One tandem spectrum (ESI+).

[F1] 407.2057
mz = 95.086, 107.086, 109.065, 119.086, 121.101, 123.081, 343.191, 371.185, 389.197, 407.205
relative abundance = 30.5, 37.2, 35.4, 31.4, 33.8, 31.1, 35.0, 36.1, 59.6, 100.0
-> Likely formula C22H30O7 ([M+H]+, ion C22H31O7+). Class: Prenol lipids. Estimated probability 0.94. Eluted at 430 s.
Peaks:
- 95.086 C7H11+
- 107.086 C8H11+
- 109.065 C7H9O+
- 119.086 C9H11+
- 121.101 C9H13+
- 343.191 C21H27O4+ (loss of CH2O2 + H2O)
- 371.185 C22H27O5+ (loss of 2 H2O)
- 389.197 C22H29O6+ (loss of H2O)
- 407.205 C22H31O7+ (precursor)

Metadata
Source given for the study: environmental samples
Mass spectrometer: Q Exactive
Study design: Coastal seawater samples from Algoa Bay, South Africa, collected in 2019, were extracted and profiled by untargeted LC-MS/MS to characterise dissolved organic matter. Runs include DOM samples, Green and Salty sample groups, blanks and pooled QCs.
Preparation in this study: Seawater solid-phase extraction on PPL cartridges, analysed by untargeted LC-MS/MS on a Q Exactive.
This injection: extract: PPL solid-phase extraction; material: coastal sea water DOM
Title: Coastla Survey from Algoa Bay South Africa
